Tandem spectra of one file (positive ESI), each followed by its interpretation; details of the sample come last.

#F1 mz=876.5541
{184.0728 [284]; 313.2708 [303]; 413.2630 [365]; 450.2959 [345]; 595.4689 [250]; 599.5045 [10000] (C39H67O4+); 653.4738 [295]; 682.3911 [279]; 698.4001 [339]; 757.4116 [318]; 791.5095 [277]; 800.5239 [551]; 802.5685 [364]; 816.4825 [807]; 816.5220 [257]; 817.4976 [257]; 817.5368 [440]; 859.5306 [1894] (C45H80O13P+)}
Annotation: Level 3: PI 36:4 | C45H79O13P | [M+NH4]+. Observed at 5.3 min.

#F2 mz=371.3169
{55.0571 [443]; 59.0627 [687]; 71.0857 [359] (C5H11+); 83.0524 [970]; 85.1008 [236]; 88.1119 [628]; 101.0595 [1847] (C5H9O2+); 111.0442 [3115] (C6H7O2+); 129.0548 [6421] (C6H9O3+); 147.0636 [1018]; 147.0734 [399]; 241.1819 [992] (C14H25O3+); 259.1926 [2155] (C14H27O4+); 326.3451 [462]; 371.3140 [10000] (precursor)}
Annotation: Composition C22H43O4+; not identified further. Likely class: Fatty Acyls. Observed at 3.3 min.

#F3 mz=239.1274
{59.0524 [1465]; 77.0399 [1334] (C6H5+); 105.0342 [5503] (C7H5O+); 110.0245 [212]; 117.0932 [315]; 163.0759 [10000] (C10H11O2+); 239.1279 [2546] (precursor)}
Annotation: Ion C13H19O4+, likely [M+H]+ of C13H18O4; structure open. Observed at 0.5 min.
Chance of each structure for C13H18O4 [M+H]+: 1-(2-hydroxypropoxy)propan-2-yl benzoate, CC(O)COCC(C)OC(=O)c1ccccc1 0.30 | 3-(3-hydroxypropoxy)propyl benzoate, O=C(OCCCOCCCO)c1ccccc1 0.12 | 2-(2-hydroxypropoxy)propyl benzoate, CC(O)COC(C)COC(=O)c1ccccc1 0.06 | 1-(1-hydroxypropan-2-yloxy)propan-2-yl benzoate, CC(CO)OCC(C)OC(=O)c1ccccc1 0.06 | 2-(1-hydroxypropan-2-yloxy)propyl benzoate, CC(CO)OC(C)COC(=O)c1ccccc1 0.03 | none of these 0.43

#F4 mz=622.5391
{299.2589 [250]; 311.2484 [255]; 325.2755 [1757] (C20H37O3+); 327.2947 [1133] (C23H37N+•); 335.2524 [441]; 335.2782 [265]; 337.2729 [1832] (C21H37O3+); 339.2845 [349]; 587.3497 [467]; 587.5026 [10000] (C38H67O4+); 604.5875 [237]; 605.5236 [593]; 622.5392 [3435] (precursor)}
Annotation: Best ion formula, uncertain: C38H72NO5+. Observed at 7.5 min.

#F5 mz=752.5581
{203.1799 [410] (C15H23+); 269.2265 [332]; 294.3160 [510] (C20H40N+); 307.2997 [483] (C21H39O+); 361.2733 [8179] (C23H37O3+); 392.2920 [6011] (C20H43NO4P+); 466.3275 [242]; 484.2815 [878] (C25H43NO6P+); 611.5373 [3367]; 734.5440 [498]; 752.5537 [10000] (precursor)}
Annotation: [M+H]+ of C43H78NO7P. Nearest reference: PE O-38:5; the fit is partial. Only the total of carbons and double bonds is known. (ether phosphatidylethanolamine). Observed at 7.2 min.

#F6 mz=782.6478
{184.0743 [4779] (C9H12O4+•); 250.2573 [261]; 262.2535 [1700] (C18H32N+); 264.2730 [243]; 577.5215 [298]; 584.5665 [919] (C36H74NO4+); 599.4907 [512]; 602.5887 [3674] (C40H76NO2+); 620.5812 [286]; 620.6062 [269]; 641.5797 [1272]; 723.4818 [587]; 723.5147 [247]; 764.6393 [10000] (C46H86NO7+)}
Annotation: C46H87NO8, [M+H]+: HexCer 18:2;O2/22:0 or an isomer (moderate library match). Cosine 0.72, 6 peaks. Observed at 7.5 min.

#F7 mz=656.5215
{131.0849 [269]; 145.1005 [224]; 199.1479 [258]; 201.1632 [610] (C15H21+); 203.1826 [342]; 267.2126 [715] (C20H27+); 285.2217 [993] (C20H29O+); 287.2369 [475] (C20H31O+); 309.0479 [623]; 335.2582 [1649] (C21H35O3+); 337.2738 [4863] (C21H37O3+); 359.2529 [1019]; 361.2736 [396] (C23H37O3+); 547.4395 [209]; 591.3701 [275]; 621.4846 [7881]; 639.4969 [5723] (C41H67O5+); 656.5218 [10000] (precursor)}
Annotation: DG 38:7, C41H66O5, [M+NH4]+; diacylglycerol by its class-specific fragments. Observed at 6.9 min.

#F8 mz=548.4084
{119.0860 [98] (C9H11+); 155.0117 [97]; 257.2086 [102]; 376.3945 [2067]; 394.4062 [1307]; 465.2539 [55]; 474.3763 [183] (C33H48NO+); 530.3978 [1072] (C36H52NO2+); 531.2744 [117]; 546.6946 [59]; 548.4089 [10000] (precursor)}
Annotation: Precursor ion composition C36H54NO3+; no structure assigned. Observed at 4.7 min.

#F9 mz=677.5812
{59.0640 [2163]; 369.3510 [158]; 579.5329 [3201] (C37H71O4+); 677.5800 [10000] (precursor)}
Annotation: Composition C41H77N2O5+; not identified further. This ion alone may not settle the call. Observed at 7.7 min.

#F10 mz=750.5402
{119.0866 [54]; 131.0849 [63]; 294.3163 [148] (C20H40N+); 307.2994 [117] (C21H39O+); 359.2587 [2488] (C23H35O3+); 361.2720 [853]; 364.2583 [589]; 387.2897 [1279] (C25H39O3+); 390.2762 [664] (C20H41NO4P+); 392.2915 [1608] (C20H43NO4P+); 466.3277 [77]; 482.2669 [226] (C25H41NO6P+); 484.2789 [87]; 510.2940 [83]; 609.5238 [1539]; 732.5307 [212] (C43H75NO6P+); 748.1525 [60]; 750.5416 [10000] (precursor)}
Annotation: Lipid PE O-38:6 (C43H76NO7P, [M+H]+); chains and positions are not fixed. Observed at 6.9 min.

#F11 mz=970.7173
{262.2541 [659] (C18H32N+); 264.2684 [841]; 280.2650 [201] (C18H34NO+); 598.5840 [212]; 610.5867 [881]; 628.6002 [7437]; 646.6008 [478] (C38H80NO6+); 646.6254 [428]; 790.6335 [216]; 790.6544 [550]; 838.6177 [193]; 917.7234 [292]; 935.7278 [182]; 952.7030 [7310]; 970.7115 [10000] (precursor)}
Annotation: Level 3: C54H99NO13 | [M+H]+ | Hex2Cer 42:3;O2 or isomer. Only the total of carbons and double bonds is known. Belongs to dihexosylceramide. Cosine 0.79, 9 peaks. Observed at 7.3 min.

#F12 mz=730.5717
{265.2561 [133]; 294.3160 [277] (C20H40N+); 307.3022 [199]; 339.2891 [5156] (C21H39O3+); 392.2932 [2812] (C20H43NO4P+); 462.2878 [338]; 466.3317 [154] (C23H49NO6P+); 589.5584 [1335]; 712.5740 [279]; 730.5709 [10000] (precursor)}
Annotation: [M+H]+ of C41H80NO7P. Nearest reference: PE O-36:2; the fit is partial. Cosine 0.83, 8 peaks. Observed at 7.7 min.

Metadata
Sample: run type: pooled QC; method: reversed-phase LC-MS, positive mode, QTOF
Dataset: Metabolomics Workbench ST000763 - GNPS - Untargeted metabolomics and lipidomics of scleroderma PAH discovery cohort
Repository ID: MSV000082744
